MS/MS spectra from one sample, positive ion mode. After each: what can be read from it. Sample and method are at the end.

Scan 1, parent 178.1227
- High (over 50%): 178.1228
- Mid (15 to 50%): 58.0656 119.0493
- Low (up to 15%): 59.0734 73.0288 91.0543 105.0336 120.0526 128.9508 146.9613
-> Composition C11H16NO+; not identified further. Observed at 1.8 min.
Annotated peaks: 58.0656: C3H8N+ | 91.0543: C7H7+ | 119.0493: C8H7O+ | 178.1228: C11H16NO+ (precursor)
Structure candidates for C11H16NO [M]+, most likely first: (3-formylphenyl)methyl-trimethylazanium, C[N+](C)(C)Cc1cccc(C=O)c1 (34%) | (2-formylphenyl)methyl-trimethylazanium, C[N+](C)(C)Cc1ccccc1C=O (27%) | trimethyl(phenacyl)azanium, C[N+](C)(C)CC(=O)c1ccccc1 (16%) | (4-formylphenyl)methyl-trimethylazanium, C[N+](C)(C)Cc1ccc(C=O)cc1 (4%) | other (19%)

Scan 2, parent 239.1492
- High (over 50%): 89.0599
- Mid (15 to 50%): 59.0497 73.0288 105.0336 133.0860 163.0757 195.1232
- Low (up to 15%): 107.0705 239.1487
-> Composition C10H23O6+; not identified further. May be an in-source fragment. Observed at 0.2 min.
Annotated peaks: 59.0497: C3H7O+ | 73.0288: C3H5O2+ | 89.0599: C4H9O2+ | 105.0336: C7H5O+ | 133.0860: C6H13O3+ | 195.1232: C8H19O5+ | 239.1487: C10H23O6+ (precursor)

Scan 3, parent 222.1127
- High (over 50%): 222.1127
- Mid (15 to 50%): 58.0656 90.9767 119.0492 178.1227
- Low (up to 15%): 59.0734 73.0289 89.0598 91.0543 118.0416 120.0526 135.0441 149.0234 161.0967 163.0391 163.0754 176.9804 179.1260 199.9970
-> Composition C12H16NO3+; not identified further. Observed at 0.9 min.
Annotated peaks: 58.0656: C3H8N+ | 73.0289: C3H5O2+ | 91.0543: C7H7+ | 119.0492: C8H7O+ | 135.0441: C8H7O2+ | 149.0234: C8H5O3+ | 163.0391: C9H7O3+ | 178.1227: C11H16NO+ | 222.1127: C12H16NO3+ (precursor)
Structure candidates for C12H16NO3 [M]+, most likely first: C[N+](C)(C)CC(=O)c1ccc(C(=O)O)cc1 (in silico) (9%) | C[N+](C)(C)C(C(=O)O)C(=O)c1ccccc1 (in silico) (7%) | other (84%)

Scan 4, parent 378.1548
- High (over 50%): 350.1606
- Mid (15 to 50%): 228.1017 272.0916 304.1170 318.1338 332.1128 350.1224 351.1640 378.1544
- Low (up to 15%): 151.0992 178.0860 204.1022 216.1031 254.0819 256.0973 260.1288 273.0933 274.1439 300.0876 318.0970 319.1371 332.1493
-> Likely formula C19H23NO7 ([M+H]+, ion C19H24NO7+). Observed at 2.5 min.
Annotated peaks: 178.0860: C10H12NO2+ | 204.1022: C12H14NO2+ | 216.1031: C13H14NO2+ | 228.1017: C14H14NO2+ | 256.0973: C15H14NO3+ | 260.1288: C15H18NO3+ | 272.0916: C15H14NO4+ | 274.1439: C16H20NO3+ | 300.0876: C16H14NO5+ | 304.1170: C16H18NO5+ | 318.0970: C16H16NO6+ | 318.1338: C17H20NO5+ | 332.1128: C17H18NO6+ | 332.1493: C18H22NO5+ | 350.1224: C17H20NO7+ | 350.1606: C18H24NO6+ | 378.1544: C19H24NO7+ (precursor)

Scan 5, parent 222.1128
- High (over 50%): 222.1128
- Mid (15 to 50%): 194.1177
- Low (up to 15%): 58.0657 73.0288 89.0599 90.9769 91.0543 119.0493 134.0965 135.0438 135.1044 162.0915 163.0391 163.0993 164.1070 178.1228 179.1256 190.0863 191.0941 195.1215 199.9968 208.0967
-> Composition C12H16NO3+; not identified further. Observed at 0.5 min.
Annotated peaks: 58.0657: C3H8N+ | 73.0288: C3H5O2+ | 91.0543: C7H7+ | 119.0493: C8H7O+ | 134.0965: C9H12N+ | 135.0438: C8H7O2+ | 135.1044: C9H13N+• | 162.0915: C10H12NO+ | 163.0391: C9H7O3+ | 163.0993: C10H13NO+• | 164.1070: C10H14NO+ | 178.1228: C11H16NO+ | 190.0863: C11H12NO2+ | 191.0941: C11H13NO2+• | 194.1177: C11H16NO2+ | 208.0967: C11H14NO3+ | 222.1128: C12H16NO3+ (precursor)

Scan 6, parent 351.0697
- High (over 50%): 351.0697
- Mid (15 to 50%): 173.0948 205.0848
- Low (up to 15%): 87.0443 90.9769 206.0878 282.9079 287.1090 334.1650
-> No annotation. Observed at 2.0 min.

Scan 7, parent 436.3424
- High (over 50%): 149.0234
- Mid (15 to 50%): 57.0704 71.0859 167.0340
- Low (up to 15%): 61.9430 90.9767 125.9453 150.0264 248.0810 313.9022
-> Likely formula C26H42O4 ([M+NH4]+, ion C26H46NO4+). Observed at 0.3 min.
Annotated peaks: 57.0704: C4H9+ | 71.0859: C5H11+ | 149.0234: C8H5O3+ | 167.0340: C8H7O4+
Structure candidates for C26H42O4 [M+NH4]+, most likely first: Dinonyl phthalate, CCCCCCCCCOC(=O)c1ccccc1C(=O)OCCCCCCCCC (11%) | Octyl decyl phthalate, CCCCCCCCCCOC(=O)c1ccccc1C(=O)OCCCCCCCC (5%) | 1-O-heptyl 2-O-undecyl benzene-1,2-dicarboxylate, CCCCCCCCCCCOC(=O)c1ccccc1C(=O)OCCCCCCC (4%) | bis(2-ethylheptyl) benzene-1,2-dicarboxylate, CCCCCC(CC)COC(=O)c1ccccc1C(=O)OCC(CC)CCCCC (3%) | other (77%)

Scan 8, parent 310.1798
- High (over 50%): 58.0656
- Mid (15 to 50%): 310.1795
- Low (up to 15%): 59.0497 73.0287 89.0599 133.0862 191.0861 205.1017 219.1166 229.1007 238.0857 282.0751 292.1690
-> Composition C20H24NO2+; not identified further. Observed at 2.3 min.
Annotated peaks: 58.0656: C3H8N+ | 59.0497: C3H7O+ | 73.0287: C3H5O2+ | 205.1017: C16H13+ | 238.0857: C15H12NO2+ | 292.1690: C20H22NO+ | 310.1795: C20H24NO2+ (precursor)

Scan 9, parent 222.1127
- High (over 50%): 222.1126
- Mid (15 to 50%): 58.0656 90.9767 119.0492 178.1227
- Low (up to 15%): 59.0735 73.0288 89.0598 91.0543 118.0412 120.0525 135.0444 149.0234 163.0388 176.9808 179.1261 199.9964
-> Composition C12H16NO3+; not identified further. Observed at 0.7 min.
Annotated peaks: 58.0656: C3H8N+ | 73.0288: C3H5O2+ | 91.0543: C7H7+ | 119.0492: C8H7O+ | 135.0444: C8H7O2+ | 149.0234: C8H5O3+ | 163.0388: C9H7O3+ | 178.1227: C11H16NO+ | 222.1126: C12H16NO3+ (precursor)
Structure candidates for C12H16NO3 [M]+, most likely first: C[N+](C)(C)CC(=O)c1ccc(C(=O)O)cc1 (in silico) (9%) | C[N+](C)(C)C(C(=O)O)C(=O)c1ccccc1 (in silico) (7%) | other (84%)

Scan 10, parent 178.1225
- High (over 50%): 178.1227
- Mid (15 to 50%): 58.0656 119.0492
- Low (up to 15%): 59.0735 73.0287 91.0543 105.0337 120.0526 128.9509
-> Composition C11H16NO+; not identified further. Class: Benzene and substituted derivatives. Observed at 2.0 min.
Annotated peaks: 58.0656: C3H8N+ | 91.0543: C7H7+ | 119.0492: C8H7O+ | 178.1227: C11H16NO+ (precursor)
Structure candidates for C11H16NO [M]+, most likely first: (3-formylphenyl)methyl-trimethylazanium, C[N+](C)(C)Cc1cccc(C=O)c1 (18%) | (2-formylphenyl)methyl-trimethylazanium, C[N+](C)(C)Cc1ccccc1C=O (18%) | trimethyl(phenacyl)azanium, C[N+](C)(C)CC(=O)c1ccccc1 (16%) | (4-formylphenyl)methyl-trimethylazanium, C[N+](C)(C)Cc1ccc(C=O)cc1 (4%) | other (44%)

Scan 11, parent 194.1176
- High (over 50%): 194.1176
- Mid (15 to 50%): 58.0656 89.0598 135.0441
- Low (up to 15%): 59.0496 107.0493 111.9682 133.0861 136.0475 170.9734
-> Composition C11H16NO2+; not identified further. Observed at 2.1 min.
Annotated peaks: 58.0656: C3H8N+ | 59.0496: C3H7O+ | 107.0493: C7H7O+ | 135.0441: C8H7O2+ | 194.1176: C11H16NO2+ (precursor)
Structure candidates for C11H16NO2 [M]+, most likely first: (4-carboxyphenyl)methyl-trimethylazanium, C[N+](C)(C)Cc1ccc(C(=O)O)cc1 (15%) | other (85%)

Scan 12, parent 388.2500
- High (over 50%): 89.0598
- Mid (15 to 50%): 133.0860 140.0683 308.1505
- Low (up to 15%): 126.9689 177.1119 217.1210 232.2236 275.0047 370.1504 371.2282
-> Unknown. Observed at 1.0 min.

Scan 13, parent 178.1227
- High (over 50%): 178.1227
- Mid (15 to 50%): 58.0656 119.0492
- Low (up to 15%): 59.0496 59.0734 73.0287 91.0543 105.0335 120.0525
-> Composition C11H16NO+; not identified further. Class: Benzene and substituted derivatives. Observed at 2.5 min.
Annotated peaks: 58.0656: C3H8N+ | 91.0543: C7H7+ | 119.0492: C8H7O+ | 178.1227: C11H16NO+ (precursor)
Structure candidates for C11H16NO [M]+, most likely first: (3-formylphenyl)methyl-trimethylazanium, C[N+](C)(C)Cc1cccc(C=O)c1 (34%) | (2-formylphenyl)methyl-trimethylazanium, C[N+](C)(C)Cc1ccccc1C=O (27%) | trimethyl(phenacyl)azanium, C[N+](C)(C)CC(=O)c1ccccc1 (16%) | (4-formylphenyl)methyl-trimethylazanium, C[N+](C)(C)Cc1ccc(C=O)cc1 (4%) | other (19%)

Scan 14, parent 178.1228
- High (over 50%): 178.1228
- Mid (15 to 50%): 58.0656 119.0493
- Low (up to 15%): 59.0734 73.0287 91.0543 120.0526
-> Composition C11H16NO+; not identified further. Observed at 2.3 min.
Annotated peaks: 58.0656: C3H8N+ | 91.0543: C7H7+ | 119.0493: C8H7O+ | 178.1228: C11H16NO+ (precursor)
Structure candidates for C11H16NO [M]+, most likely first: (3-formylphenyl)methyl-trimethylazanium, C[N+](C)(C)Cc1cccc(C=O)c1 (34%) | (2-formylphenyl)methyl-trimethylazanium, C[N+](C)(C)Cc1ccccc1C=O (27%) | trimethyl(phenacyl)azanium, C[N+](C)(C)CC(=O)c1ccccc1 (16%) | (4-formylphenyl)methyl-trimethylazanium, C[N+](C)(C)Cc1ccc(C=O)cc1 (4%) | other (19%)

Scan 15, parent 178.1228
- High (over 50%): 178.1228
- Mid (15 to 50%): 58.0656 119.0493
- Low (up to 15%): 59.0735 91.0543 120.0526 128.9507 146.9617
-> Composition C11H16NO+; not identified further. Observed at 1.6 min.
Annotated peaks: 58.0656: C3H8N+ | 91.0543: C7H7+ | 119.0493: C8H7O+ | 178.1228: C11H16NO+ (precursor)
Structure candidates for C11H16NO [M]+, most likely first: (3-formylphenyl)methyl-trimethylazanium, C[N+](C)(C)Cc1cccc(C=O)c1 (18%) | (2-formylphenyl)methyl-trimethylazanium, C[N+](C)(C)Cc1ccccc1C=O (18%) | trimethyl(phenacyl)azanium, C[N+](C)(C)CC(=O)c1ccccc1 (16%) | (4-formylphenyl)methyl-trimethylazanium, C[N+](C)(C)Cc1ccc(C=O)cc1 (4%) | other (44%)

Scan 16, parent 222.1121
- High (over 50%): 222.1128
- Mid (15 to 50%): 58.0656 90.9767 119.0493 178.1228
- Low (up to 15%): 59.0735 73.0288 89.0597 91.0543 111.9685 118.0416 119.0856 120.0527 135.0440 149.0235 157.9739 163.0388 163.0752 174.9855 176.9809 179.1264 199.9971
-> Composition C12H16NO3+; not identified further. Observed at 2.0 min.
Annotated peaks: 58.0656: C3H8N+ | 73.0288: C3H5O2+ | 91.0543: C7H7+ | 119.0493: C8H7O+ | 119.0856: C9H11+ | 135.0440: C8H7O2+ | 149.0235: C8H5O3+ | 163.0388: C9H7O3+ | 163.0752: C10H11O2+ | 178.1228: C11H16NO+ | 222.1128: C12H16NO3+ (precursor)
Structure candidates for C12H16NO3 [M]+, most likely first: C[N+](C)(C)CC(=O)c1ccc(C(=O)O)cc1 (in silico) (9%) | C[N+](C)(C)C(C(=O)O)C(=O)c1ccccc1 (in silico) (7%) | other (84%)

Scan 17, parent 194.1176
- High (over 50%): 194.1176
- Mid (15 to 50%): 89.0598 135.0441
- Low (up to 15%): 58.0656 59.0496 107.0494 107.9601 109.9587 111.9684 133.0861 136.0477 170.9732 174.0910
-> Composition C11H16NO2+; not identified further. Observed at 2.4 min.
Annotated peaks: 58.0656: C3H8N+ | 59.0496: C3H7O+ | 107.0494: C7H7O+ | 135.0441: C8H7O2+ | 194.1176: C11H16NO2+ (precursor)
Structure candidates for C11H16NO2 [M]+, most likely first: (4-carboxyphenyl)methyl-trimethylazanium, C[N+](C)(C)Cc1ccc(C(=O)O)cc1 (15%) | other (85%)

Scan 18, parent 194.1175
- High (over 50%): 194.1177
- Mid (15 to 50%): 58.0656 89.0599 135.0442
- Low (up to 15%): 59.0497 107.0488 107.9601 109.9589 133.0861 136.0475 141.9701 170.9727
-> Composition C11H16NO2+; not identified further. Observed at 1.7 min.
Annotated peaks: 58.0656: C3H8N+ | 59.0497: C3H7O+ | 135.0442: C8H7O2+ | 194.1177: C11H16NO2+ (precursor)
Structure candidates for C11H16NO2 [M]+, most likely first: (4-carboxyphenyl)methyl-trimethylazanium, C[N+](C)(C)Cc1ccc(C(=O)O)cc1 (15%) | other (85%)

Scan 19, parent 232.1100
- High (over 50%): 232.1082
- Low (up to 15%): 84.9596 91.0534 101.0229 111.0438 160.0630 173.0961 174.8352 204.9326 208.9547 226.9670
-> Unassigned. Observed at 1.8 min.

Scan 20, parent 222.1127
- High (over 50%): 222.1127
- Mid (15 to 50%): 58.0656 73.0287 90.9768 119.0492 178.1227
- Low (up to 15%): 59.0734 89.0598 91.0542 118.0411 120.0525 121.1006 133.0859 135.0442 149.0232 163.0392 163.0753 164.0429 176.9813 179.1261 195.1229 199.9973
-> Composition C12H16NO3+; not identified further. Observed at 0.1 min.
Annotated peaks: 58.0656: C3H8N+ | 73.0287: C3H5O2+ | 91.0542: C7H7+ | 119.0492: C8H7O+ | 135.0442: C8H7O2+ | 149.0232: C8H5O3+ | 163.0392: C9H7O3+ | 178.1227: C11H16NO+ | 222.1127: C12H16NO3+ (precursor)
Structure candidates for C12H16NO3 [M]+, most likely first: C[N+](C)(C)CC(=O)c1ccc(C(=O)O)cc1 (in silico) (9%) | C[N+](C)(C)C(C(=O)O)C(=O)c1ccccc1 (in silico) (7%) | other (84%)

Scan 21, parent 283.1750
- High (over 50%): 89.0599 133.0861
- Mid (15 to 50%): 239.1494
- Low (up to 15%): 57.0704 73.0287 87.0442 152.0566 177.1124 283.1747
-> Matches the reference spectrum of Hexaethylene glycol. Formula C12H26O7, ion [M+H]+, structure OCCOCCOCCOCCOCCOCCO. Observed at 0.2 min.
Annotated peaks: 87.0442: C4H7O2+ | 89.0599: C4H9O2+ (piece *CCOCCO) | 133.0861: C6H13O3+ (piece *CCOCCOCCO) | 177.1124: C8H17O4+ (piece *CCOCCOCCOCCO) | 239.1494: C10H23O6+ | 283.1747: C12H27O7+ (precursor)

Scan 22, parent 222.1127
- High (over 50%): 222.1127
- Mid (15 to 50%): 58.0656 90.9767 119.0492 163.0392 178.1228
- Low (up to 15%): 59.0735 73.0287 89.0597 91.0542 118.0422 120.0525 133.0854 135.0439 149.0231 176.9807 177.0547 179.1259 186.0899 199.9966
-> Composition C12H16NO3+; not identified further. Observed at 1.2 min.
Annotated peaks: 58.0656: C3H8N+ | 73.0287: C3H5O2+ | 91.0542: C7H7+ | 119.0492: C8H7O+ | 135.0439: C8H7O2+ | 149.0231: C8H5O3+ | 163.0392: C9H7O3+ | 178.1228: C11H16NO+ | 222.1127: C12H16NO3+ (precursor)
Structure candidates for C12H16NO3 [M]+, most likely first: C[N+](C)(C)CC(=O)c1ccc(C(=O)O)cc1 (in silico) (9%) | C[N+](C)(C)C(C(=O)O)C(=O)c1ccccc1 (in silico) (7%) | other (84%)

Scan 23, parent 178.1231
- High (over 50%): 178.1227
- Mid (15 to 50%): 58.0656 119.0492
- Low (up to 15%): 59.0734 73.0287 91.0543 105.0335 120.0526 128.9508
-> Composition C11H16NO+; not identified further. Observed at 2.2 min.
Annotated peaks: 58.0656: C3H8N+ | 91.0543: C7H7+ | 119.0492: C8H7O+ | 178.1227: C11H16NO+ (precursor)
Structure candidates for C11H16NO [M]+, most likely first: (3-formylphenyl)methyl-trimethylazanium, C[N+](C)(C)Cc1cccc(C=O)c1 (34%) | (2-formylphenyl)methyl-trimethylazanium, C[N+](C)(C)Cc1ccccc1C=O (27%) | trimethyl(phenacyl)azanium, C[N+](C)(C)CC(=O)c1ccccc1 (16%) | (4-formylphenyl)methyl-trimethylazanium, C[N+](C)(C)Cc1ccc(C=O)cc1 (4%) | other (19%)

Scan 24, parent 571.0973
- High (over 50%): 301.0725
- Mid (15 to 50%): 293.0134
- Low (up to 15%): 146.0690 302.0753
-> No annotation. Observed at 2.0 min.

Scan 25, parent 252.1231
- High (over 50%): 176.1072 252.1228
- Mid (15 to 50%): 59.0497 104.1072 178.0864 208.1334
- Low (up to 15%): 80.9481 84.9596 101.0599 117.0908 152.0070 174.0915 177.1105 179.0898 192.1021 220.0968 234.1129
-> Likely formula C13H17NO4 ([M+H]+, ion C13H18NO4+). Observed at 2.3 min.
Annotated peaks: 59.0497: C3H7O+ | 101.0599: C5H9O2+ | 104.1072: C5H14NO+ | 117.0908: C6H13O2+ | 174.0915: C11H12NO+ | 176.1072: C11H14NO+ | 178.0864: C10H12NO2+ | 192.1021: C11H14NO2+ | 208.1334: C12H18NO2+ | 220.0968: C12H14NO3+ | 234.1129: C13H16NO3+ | 252.1228: C13H18NO4+ (precursor)
Structure candidates for C13H17NO4 [M+H]+, most likely first: C=CC1=CC(C(C)(C)C(=O)O)C=CN1C(=O)OC (5%) | COC(=O)c1c(C=C(C)C(=O)O)c(C)n(C)c1C (5%) | other (90%)

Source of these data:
Organism: Homo sapiens
Mass spectrometer: Q Exactive
Study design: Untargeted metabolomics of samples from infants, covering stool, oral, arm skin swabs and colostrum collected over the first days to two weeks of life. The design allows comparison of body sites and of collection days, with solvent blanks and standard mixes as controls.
Extract: ethanol-water (9:1)
Run type: standard
Method: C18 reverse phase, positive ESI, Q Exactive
Keywords: SEED, untargeted metabolomics, fecal
